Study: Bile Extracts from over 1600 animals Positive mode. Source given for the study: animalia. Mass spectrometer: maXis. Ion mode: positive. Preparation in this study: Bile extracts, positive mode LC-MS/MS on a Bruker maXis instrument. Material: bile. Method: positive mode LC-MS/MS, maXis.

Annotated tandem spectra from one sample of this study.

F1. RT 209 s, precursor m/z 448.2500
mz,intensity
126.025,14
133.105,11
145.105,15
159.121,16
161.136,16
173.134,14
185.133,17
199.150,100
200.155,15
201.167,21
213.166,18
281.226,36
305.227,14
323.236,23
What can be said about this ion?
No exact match. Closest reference: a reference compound, CC(CC(=O)NCCS(=O)(=O)O)C1CCC2C3C(O)CC4CC(O)CCC4(C)C3CCC12C ([M+H-2H2O]+ 450.2673), shifted by -2.0157 (-H2). Ion formula C25H38NO4S+. Treat the relationship as a lead only.
Annotated peaks: m/z 323.236 C23H31O+ | m/z 281.226 C21H29+ | m/z 201.167 C12H25S+ | m/z 199.150 C15H19+ | m/z 185.133 C14H17+ | m/z 173.134 C13H17+ | m/z 161.136 C9H21S+ | m/z 159.121 C9H19S+ | m/z 145.105 C8H17S+ | m/z 133.105 C7H17S+

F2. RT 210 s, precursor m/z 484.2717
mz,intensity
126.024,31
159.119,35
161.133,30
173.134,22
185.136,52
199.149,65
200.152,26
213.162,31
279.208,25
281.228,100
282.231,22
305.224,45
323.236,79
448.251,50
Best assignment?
Composition C25H42NO6S+; not identified further. Likely class: Steroids and steroid derivatives.
Annotated peaks: m/z 448.251 C25H38NO4S+ (2 H2O lost) | m/z 323.236 C23H31O+ | m/z 305.224 C23H29+ | m/z 213.162 C16H21+ | m/z 199.149 C15H19+ | m/z 185.136 C11H21S+ | m/z 173.134 C13H17+ | m/z 161.133 C12H17+ | m/z 159.119 C9H19S+

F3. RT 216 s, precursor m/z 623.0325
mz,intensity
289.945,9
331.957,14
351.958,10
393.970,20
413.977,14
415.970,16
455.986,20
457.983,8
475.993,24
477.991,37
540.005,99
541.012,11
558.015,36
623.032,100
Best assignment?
Unknown.

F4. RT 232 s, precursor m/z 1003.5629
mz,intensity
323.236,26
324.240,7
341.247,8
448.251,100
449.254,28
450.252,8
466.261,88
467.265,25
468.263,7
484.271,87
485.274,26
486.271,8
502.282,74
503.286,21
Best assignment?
Composition C50H87N2O14S2+; not identified further. Likely class: Steroids and steroid derivatives.

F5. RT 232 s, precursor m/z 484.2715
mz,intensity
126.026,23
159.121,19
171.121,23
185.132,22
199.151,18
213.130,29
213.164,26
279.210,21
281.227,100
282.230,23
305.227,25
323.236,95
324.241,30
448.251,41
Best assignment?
Composition C25H42NO6S+; not identified further. Likely class: Steroids and steroid derivatives. Possibly an in-source product of F4.
Annotated peaks: m/z 448.251 C25H38NO4S+ (2 H2O lost) | m/z 323.236 C23H31O+ | m/z 305.227 C23H29+ | m/z 281.227 C21H29+ | m/z 213.164 C16H21+ | m/z 213.130 C12H21OS+ | m/z 199.151 C12H23S+ | m/z 185.132 C14H17+ | m/z 171.121 C10H19S+ | m/z 159.121 C9H19S+

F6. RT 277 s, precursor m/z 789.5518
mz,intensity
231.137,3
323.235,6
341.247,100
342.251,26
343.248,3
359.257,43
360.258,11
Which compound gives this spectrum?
Composition C46H77O10+; not identified further. Likely class: Steroids and steroid derivatives.
Possible structures for C23H38O5 [2M+H]+ (probability): Norcholic acid, CC(CC(=O)O)C1CCC2C3C(O)CC4CC(O)CCC4(C)C3CC(O)C12C 30% | Noravicholic acid, CC(CC(=O)O)C1C(O)CC2C3C(O)CC4CC(O)CCC4(C)C3CCC21C 16% | not listed 54%
Annotated peaks: m/z 359.257 C23H35O3+ | m/z 341.247 C23H33O2+ | m/z 323.235 C23H31O+

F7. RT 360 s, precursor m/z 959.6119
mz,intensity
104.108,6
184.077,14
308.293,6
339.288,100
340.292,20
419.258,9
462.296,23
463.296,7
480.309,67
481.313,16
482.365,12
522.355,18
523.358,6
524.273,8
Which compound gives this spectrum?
Composition C46H93N2O14P2+; not identified further. Likely class: Glycerophospholipids.
Annotated peaks: m/z 339.288 C21H39O3+ | m/z 308.293 C20H38NO+ | m/z 184.077 C12H10NO+ | m/z 104.108 C5H14NO+

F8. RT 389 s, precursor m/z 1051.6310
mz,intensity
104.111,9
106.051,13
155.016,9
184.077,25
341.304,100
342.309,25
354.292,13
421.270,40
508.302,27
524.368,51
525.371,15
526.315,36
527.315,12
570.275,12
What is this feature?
Composition C48H97N2O18P2+; not identified further. Likely class: Glycerophospholipids.
Annotated peaks: m/z 341.304 C21H41O3+ | m/z 184.077 C12H10NO+ | m/z 106.051 C3H8NO3+

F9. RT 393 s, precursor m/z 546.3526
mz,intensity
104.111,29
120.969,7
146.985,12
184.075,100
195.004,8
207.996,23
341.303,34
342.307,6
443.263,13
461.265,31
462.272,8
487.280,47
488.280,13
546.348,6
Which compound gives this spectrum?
Composition C26H54NNaO7P+; not identified further. Likely class: Glycerophospholipids.
Annotated peaks: m/z 546.348 precursor | m/z 488.280 C22H44NNaO7P+ (C4H10 lost) | m/z 487.280 C23H45NaO7P+ (C3H9N lost) | m/z 461.265 C21H43NaO7P+ (C5H11N lost) | m/z 341.303 C21H41O3+ | m/z 195.004 C3H9NaO6P+ | m/z 146.985 C4H4O4P+ | m/z 120.969 C2H2O4P+

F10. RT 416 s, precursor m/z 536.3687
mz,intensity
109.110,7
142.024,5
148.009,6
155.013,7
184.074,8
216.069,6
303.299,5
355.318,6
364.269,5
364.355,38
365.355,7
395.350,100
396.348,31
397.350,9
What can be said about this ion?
Composition C27H55NO7P+; not identified further. Likely class: Glycerophospholipids.
Annotated peaks: m/z 396.348 C24H46NO3+ | m/z 395.350 C25H47O3+ | m/z 364.355 C24H46NO+ | m/z 355.318 C22H43O3+
